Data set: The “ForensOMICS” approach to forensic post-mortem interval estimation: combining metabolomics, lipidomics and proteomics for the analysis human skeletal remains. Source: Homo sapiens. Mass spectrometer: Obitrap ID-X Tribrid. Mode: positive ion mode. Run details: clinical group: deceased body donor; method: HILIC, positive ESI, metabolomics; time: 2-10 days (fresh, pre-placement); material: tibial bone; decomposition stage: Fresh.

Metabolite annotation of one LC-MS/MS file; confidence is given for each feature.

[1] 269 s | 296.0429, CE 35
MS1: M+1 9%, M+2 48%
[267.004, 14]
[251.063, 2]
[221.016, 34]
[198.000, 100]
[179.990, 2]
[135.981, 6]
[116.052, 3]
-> No annotation.

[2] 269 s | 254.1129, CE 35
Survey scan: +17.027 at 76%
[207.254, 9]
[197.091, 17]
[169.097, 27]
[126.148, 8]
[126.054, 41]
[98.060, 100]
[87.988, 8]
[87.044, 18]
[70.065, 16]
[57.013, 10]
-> Ion formula C11H16N3O4+; adduct and structure open. Class: Carboxylic acids and derivatives.
Annotated peaks: 197.091 C9H13N2O3+; 169.097 C8H13N2O2+; 126.054 C6H8NO2+; 98.060 C5H8NO+; 87.044 C4H7O2+; 70.065 C4H8N+

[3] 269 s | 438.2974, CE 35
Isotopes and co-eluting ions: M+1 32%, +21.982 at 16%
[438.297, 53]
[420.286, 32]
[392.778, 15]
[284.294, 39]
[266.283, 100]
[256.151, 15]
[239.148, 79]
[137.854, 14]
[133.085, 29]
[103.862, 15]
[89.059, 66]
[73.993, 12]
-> Lipid LPE O-16:1 (C21H44NO6P, [M+H]+); chains and positions are not fixed.
Annotated peaks: 438.297 C21H45NO6P+ precursor; 420.286 C21H43NO5P+; 284.294 C18H38NO+; 266.283 C18H36N+

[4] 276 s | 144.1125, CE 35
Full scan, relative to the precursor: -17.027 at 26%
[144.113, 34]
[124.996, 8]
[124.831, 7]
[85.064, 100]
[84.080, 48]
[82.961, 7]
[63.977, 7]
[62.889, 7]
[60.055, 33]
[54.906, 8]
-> Ion C6H14N3O+, likely [M+H]+ of C6H13N3O; structure open.
Annotated peaks: 144.113 C6H14N3O+ precursor; 85.064 C5H9O+; 84.080 C5H10N+
Possible structures for C6H13N3O [M+H]+ (probability): 2-(4-oxopentyl)guanidine, CC(=O)CCCN=C(N)N, p=0.28; not listed, p=0.72

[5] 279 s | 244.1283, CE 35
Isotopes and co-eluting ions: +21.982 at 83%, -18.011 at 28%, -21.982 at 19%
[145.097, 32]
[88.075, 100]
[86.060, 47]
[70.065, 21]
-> Ion formula C10H18N3O4+; adduct and structure open.
Annotated peaks: 145.097 C6H13N2O2+; 88.075 C4H10NO+; 86.060 C4H8NO+; 70.065 C4H8N+
Possible structures for C10H17N3O4 [M+H]+ (probability): CC(=O)NCC(=O)NCC(=O)N1CCOCC1 (in silico), p=0.14; not listed, p=0.86

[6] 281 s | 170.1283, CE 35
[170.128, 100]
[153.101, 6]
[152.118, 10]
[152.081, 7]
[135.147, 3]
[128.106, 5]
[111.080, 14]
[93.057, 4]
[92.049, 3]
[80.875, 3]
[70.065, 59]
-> Ion formula C8H16N3O+; adduct and structure open.
Annotated peaks: 170.128 C8H16N3O+ precursor; 153.101 C8H13N2O+; 152.118 C8H14N3+; 128.106 C7H14NO+; 111.080 C7H11O+; 92.049 C6H6N+; 70.065 C4H8N+

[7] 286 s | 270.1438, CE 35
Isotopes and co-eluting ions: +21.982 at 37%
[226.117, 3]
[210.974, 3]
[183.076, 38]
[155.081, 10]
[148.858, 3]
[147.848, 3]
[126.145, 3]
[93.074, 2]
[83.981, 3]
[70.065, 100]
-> Ion C12H20N3O4+, likely [M+H]+ of C12H19N3O4; structure open. Class: Carboxylic acids and derivatives.
Annotated peaks: 183.076 C8H11N2O3+; 155.081 C7H11N2O2+; 70.065 C4H8N+

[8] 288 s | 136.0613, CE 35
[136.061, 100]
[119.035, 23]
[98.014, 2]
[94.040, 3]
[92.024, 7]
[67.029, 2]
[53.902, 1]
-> Ion formula C5H6N5+; adduct and structure open.
Annotated peaks: 136.061 C5H6N5+ precursor; 119.035 C5H3N4+; 94.040 C4H4N3+; 92.024 C4H2N3+; 67.029 C3H3N2+

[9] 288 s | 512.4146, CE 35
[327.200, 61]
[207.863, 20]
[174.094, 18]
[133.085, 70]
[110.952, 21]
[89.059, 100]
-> Ion C26H58NO8+, likely [M+NH4]+ of C26H54O8; structure open. Class: Organooxygen compounds.
Annotated peaks: 327.200 C14H31O8+; 133.085 C6H13O3+; 89.059 C4H9O2+
Possible structures for C26H54O8 [M+NH4]+ (probability): Dodecylheptaglycol, CCCCCCCCCCCCOCCOCCOCCOCCOCCOCCOCCO, p=0.30; CCCCCCCCCCC(C)OCCOCCOCCOCCOCCOCCOCCO (in silico), p=0.05; not listed, p=0.65

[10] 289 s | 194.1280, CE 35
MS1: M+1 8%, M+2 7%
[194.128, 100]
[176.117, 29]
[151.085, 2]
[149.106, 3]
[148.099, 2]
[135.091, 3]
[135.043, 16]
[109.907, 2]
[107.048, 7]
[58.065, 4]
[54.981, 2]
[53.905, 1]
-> Ion formula C10H16N3O+; adduct and structure open.
Annotated peaks: 194.128 C10H16N3O+ precursor; 176.117 C10H14N3+; 151.085 C8H11N2O+; 149.106 C9H13N2+; 135.091 C8H11N2+; 107.048 C7H7O+; 58.065 C3H8N+

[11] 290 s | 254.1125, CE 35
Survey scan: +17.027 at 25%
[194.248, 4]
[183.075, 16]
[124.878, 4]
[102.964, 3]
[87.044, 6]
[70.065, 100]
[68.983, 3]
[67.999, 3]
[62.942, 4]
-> Ion formula C11H16N3O4+; adduct and structure open.
Annotated peaks: 183.075 C8H11N2O3+; 87.044 C4H7O2+; 70.065 C4H8N+

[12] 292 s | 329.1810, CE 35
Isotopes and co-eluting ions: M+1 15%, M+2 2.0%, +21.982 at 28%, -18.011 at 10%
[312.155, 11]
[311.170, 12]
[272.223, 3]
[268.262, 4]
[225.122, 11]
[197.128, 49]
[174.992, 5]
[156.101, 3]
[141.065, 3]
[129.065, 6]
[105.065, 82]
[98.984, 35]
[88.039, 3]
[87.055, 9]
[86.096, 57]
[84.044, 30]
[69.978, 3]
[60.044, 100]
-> Ion C14H25N4O5+, likely [M+H]+ of C14H24N4O5; structure open.
Annotated peaks: 312.155 C14H22N3O5+; 311.170 C14H23N4O4+; 225.122 C11H17N2O3+; 197.128 C10H17N2O2+; 129.065 C5H9N2O2+; 105.065 C3H9N2O2+; 87.055 C3H7N2O+; 86.096 C5H12N+; 84.044 C4H6NO+; 60.044 C2H6NO+
Possible structures for C14H24N4O5 [M+H]+ (probability): CC(C)CC(NC(=O)C1CCC(=O)N1)C(=O)NC(CO)C(N)=O (in silico), p=0.15; not listed, p=0.85

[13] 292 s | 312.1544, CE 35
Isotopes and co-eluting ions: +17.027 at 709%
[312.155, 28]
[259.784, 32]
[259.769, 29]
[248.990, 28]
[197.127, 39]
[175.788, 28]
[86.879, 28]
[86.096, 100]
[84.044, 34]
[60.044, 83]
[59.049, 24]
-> Ion formula C14H22N3O5+; adduct and structure open.
Annotated peaks: 312.155 C14H22N3O5+ precursor; 197.127 C10H17N2O2+; 86.096 C5H12N+; 84.044 C4H6NO+; 60.044 C2H6NO+; 59.049 C3H7O+

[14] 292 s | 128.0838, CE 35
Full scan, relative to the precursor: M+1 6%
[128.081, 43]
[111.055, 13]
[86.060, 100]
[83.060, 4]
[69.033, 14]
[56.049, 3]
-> Ion C5H10N3O+, likely [M+H]+ of C5H9N3O; structure open.
Annotated peaks: 128.081 C5H10N3O+ precursor; 111.055 C5H7N2O+; 86.060 C4H8NO+; 69.033 C4H5O+
Possible structures for C5H11N3O2 [M+H-H2O]+ (probability): 4-guanidinobutanoic acid, NC(N)=NCCCC(=O)O, p=0.11; not listed, p=0.89

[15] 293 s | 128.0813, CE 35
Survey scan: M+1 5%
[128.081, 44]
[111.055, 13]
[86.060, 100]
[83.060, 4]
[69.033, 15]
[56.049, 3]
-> Ion formula C5H10N3O+; adduct and structure open.
Annotated peaks: 128.081 C5H10N3O+ precursor; 111.055 C5H7N2O+; 86.060 C4H8NO+; 83.060 C4H7N2+; 69.033 C4H5O+
Possible structures (probability): 4-guanidinobutanoic acid, NC(N)=NCCCC(=O)O as [M+H-H2O]+, p=0.07; NC1=NCCCC(=O)N1 as [M+H]+ (in silico), p=0.04; not listed, p=0.89

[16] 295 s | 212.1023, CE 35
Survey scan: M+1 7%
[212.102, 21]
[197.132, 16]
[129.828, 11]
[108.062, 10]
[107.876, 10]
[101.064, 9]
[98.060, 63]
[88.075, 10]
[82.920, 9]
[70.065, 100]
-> Ion formula C9H14N3O3+; adduct and structure open.
Annotated peaks: 212.102 C9H14N3O3+ precursor; 98.060 C5H8NO+; 88.075 C4H10NO+; 70.065 C4H8N+

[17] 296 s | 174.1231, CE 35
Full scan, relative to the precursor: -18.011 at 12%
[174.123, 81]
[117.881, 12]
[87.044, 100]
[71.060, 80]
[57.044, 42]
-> Ion C7H16N3O2+, likely [M+H]+ of C7H15N3O2; structure open.
Annotated peaks: 174.123 C7H16N3O2+ precursor; 87.044 C4H7O2+; 71.060 C3H7N2+; 57.044 C2H5N2+

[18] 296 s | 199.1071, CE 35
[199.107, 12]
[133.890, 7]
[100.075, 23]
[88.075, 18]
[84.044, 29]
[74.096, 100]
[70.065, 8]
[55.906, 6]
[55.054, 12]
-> Ion formula C9H15N2O3+; adduct and structure open.
Annotated peaks: 199.107 C9H15N2O3+ precursor; 100.075 C5H10NO+; 88.075 C4H10NO+; 84.044 C4H6NO+; 74.096 C4H12N+; 70.065 C4H8N+; 55.054 C4H7+
Possible structures for C9H14N2O3 [M+H]+ (probability): 5-(morpholine-4-carbonyl)pyrrolidin-2-one, O=C1CCC(C(=O)N2CCOCC2)N1, p=0.46; 5-(oxazinane-2-carbonyl)pyrrolidin-2-one, O=C1CCC(C(=O)N2CCCCO2)N1, p=0.06; not listed, p=0.48

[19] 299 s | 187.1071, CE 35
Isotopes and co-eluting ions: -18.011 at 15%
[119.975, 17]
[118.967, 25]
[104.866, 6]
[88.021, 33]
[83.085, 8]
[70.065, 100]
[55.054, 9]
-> Ion C8H15N2O3+, likely [M+H]+ of C8H14N2O3; structure open.
Annotated peaks: 83.085 C6H11+; 70.065 C4H8N+; 55.054 C4H7+
Possible structures for C8H14N2O3 [M+H]+ (probability): H-pro-ala-oh, CC(NC(=O)C1CCCN1)C(=O)O, p=0.38; Alanyl-proline, CC(N)C(=O)N1CCCC1C(=O)O, p=0.04; not listed, p=0.58

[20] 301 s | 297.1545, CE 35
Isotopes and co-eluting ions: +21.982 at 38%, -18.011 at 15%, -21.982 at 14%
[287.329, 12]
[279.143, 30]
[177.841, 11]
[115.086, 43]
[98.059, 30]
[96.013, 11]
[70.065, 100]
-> Ion C13H21N4O4+, likely [M+H]+ of C13H20N4O4; structure open.
Annotated peaks: 279.143 C13H19N4O3+; 115.086 C5H11N2O+; 98.059 C5H8NO+; 70.065 C4H8N+
Possible structures for C13H20N4O4 [M+H]+ (probability): NC(=O)C1CCCN1C(=O)CNC(=O)C1CCCN1C=O (in silico), p=0.13; CC(NC(=O)C1CCC(=O)N1)C(=O)N1CCCC1C(N)=O, p=0.04; not listed, p=0.83

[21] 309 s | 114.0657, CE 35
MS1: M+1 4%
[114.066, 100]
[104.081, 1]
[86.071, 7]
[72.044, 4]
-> Ion formula C4H8N3O+; adduct and structure open. Possibly formed in the source.
Annotated peaks: 114.066 C4H8N3O+ precursor; 86.071 C3H8N3+; 72.044 C3H6NO+

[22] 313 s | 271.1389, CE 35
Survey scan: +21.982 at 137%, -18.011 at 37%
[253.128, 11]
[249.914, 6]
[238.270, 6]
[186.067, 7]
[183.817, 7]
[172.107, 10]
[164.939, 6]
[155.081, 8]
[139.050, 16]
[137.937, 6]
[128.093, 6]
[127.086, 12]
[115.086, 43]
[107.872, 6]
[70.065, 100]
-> Ion C11H19N4O4+, likely [M+H]+ of C11H18N4O4; structure open.
Annotated peaks: 253.128 C11H17N4O3+; 172.107 C7H14N3O2+; 155.081 C7H11N2O2+; 139.050 C6H7N2O2+; 127.086 C6H11N2O+; 115.086 C5H11N2O+; 70.065 C4H8N+
Possible structures for C11H18N4O4 [M+H]+ (probability): CC(=O)NCC(=O)NCC(=O)N1CCCC1C(N)=O (in silico), p=0.19; not listed, p=0.81

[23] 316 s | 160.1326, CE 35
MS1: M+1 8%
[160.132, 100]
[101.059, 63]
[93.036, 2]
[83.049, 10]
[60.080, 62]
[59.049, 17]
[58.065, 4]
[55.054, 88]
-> Ion formula C8H18NO2+; adduct and structure open. Possibly formed in the source.
Annotated peaks: 160.132 C8H18NO2+ precursor; 101.059 C5H9O2+; 83.049 C5H7O+; 60.080 C3H10N+; 59.049 C3H7O+; 58.065 C3H8N+; 55.054 C4H7+

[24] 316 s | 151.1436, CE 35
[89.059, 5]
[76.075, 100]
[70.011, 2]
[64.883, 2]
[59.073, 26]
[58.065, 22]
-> Ion formula C6H19N2O2+; adduct and structure open.
Annotated peaks: 76.075 C3H10NO+; 58.065 C3H8N+

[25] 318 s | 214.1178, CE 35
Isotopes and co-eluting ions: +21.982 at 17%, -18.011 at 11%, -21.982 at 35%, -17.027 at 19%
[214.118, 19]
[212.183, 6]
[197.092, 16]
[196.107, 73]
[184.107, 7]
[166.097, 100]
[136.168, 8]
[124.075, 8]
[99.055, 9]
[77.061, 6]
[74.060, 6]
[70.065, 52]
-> Ion C9H16N3O3+, likely [M+H]+ of C9H15N3O3; structure open.
Annotated peaks: 214.118 C9H16N3O3+ precursor; 197.092 C9H13N2O3+; 196.107 C9H14N3O2+; 184.107 C8H14N3O2+; 166.097 C8H12N3O+; 124.075 C7H10NO+; 99.055 C4H7N2O+; 74.060 C3H8NO+; 70.065 C4H8N+

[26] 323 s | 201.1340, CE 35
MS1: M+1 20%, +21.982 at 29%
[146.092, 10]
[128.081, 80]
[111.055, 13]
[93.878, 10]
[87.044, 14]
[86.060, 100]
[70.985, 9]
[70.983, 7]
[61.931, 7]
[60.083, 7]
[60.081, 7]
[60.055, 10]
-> Ion formula C8H17N4O2+; adduct and structure open.
Annotated peaks: 146.092 C5H12N3O2+; 128.081 C5H10N3O+; 111.055 C5H7N2O+; 87.044 C4H7O2+; 86.060 C4H8NO+; 60.081 C3H10N+

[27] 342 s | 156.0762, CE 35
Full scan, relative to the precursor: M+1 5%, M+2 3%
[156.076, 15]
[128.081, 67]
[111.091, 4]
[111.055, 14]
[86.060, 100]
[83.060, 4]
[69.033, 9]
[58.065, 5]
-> Ion formula C6H10N3O2+; adduct and structure open.
Annotated peaks: 156.076 C6H10N3O2+ precursor; 128.081 C5H10N3O+; 111.055 C5H7N2O+; 86.060 C4H8NO+; 69.033 C4H5O+; 58.065 C3H8N+

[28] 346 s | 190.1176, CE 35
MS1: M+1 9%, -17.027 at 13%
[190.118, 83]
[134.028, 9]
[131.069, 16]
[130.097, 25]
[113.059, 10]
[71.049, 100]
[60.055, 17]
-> Ion C7H16N3O3+, likely [M+H]+ of C7H15N3O3; structure open.
Annotated peaks: 190.118 C7H16N3O3+ precursor; 131.069 C6H11O3+; 130.097 C5H12N3O+; 113.059 C6H9O2+; 71.049 C4H7O+
Possible structures for C7H15N3O3 [M+H]+ (probability): COC(=O)C(O)CCCNC(=N)N (in silico), p=0.15; CC(=O)OC(CO)CCNC(=N)N (in silico), p=0.03; not listed, p=0.82

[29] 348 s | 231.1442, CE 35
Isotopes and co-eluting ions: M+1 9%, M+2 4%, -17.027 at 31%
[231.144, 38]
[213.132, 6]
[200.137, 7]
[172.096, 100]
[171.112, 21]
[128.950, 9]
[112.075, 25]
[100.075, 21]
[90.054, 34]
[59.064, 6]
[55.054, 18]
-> Ion C9H19N4O3+, likely [M+H]+ of C9H18N4O3; structure open.
Annotated peaks: 231.144 C9H19N4O3+ precursor; 172.096 C8H14NO3+; 171.112 C8H15N2O2+; 112.075 C6H10NO+; 100.075 C5H10NO+; 90.054 C3H8NO2+; 55.054 C4H7+
Possible structures for C9H18N4O3 [M+H]+ (probability): COC(=O)CNC(=O)CCCCN=C(N)N (in silico), p=0.09; NC(N)=NCCCCC(=O)NCCC(=O)O (in silico), p=0.08; not listed, p=0.83
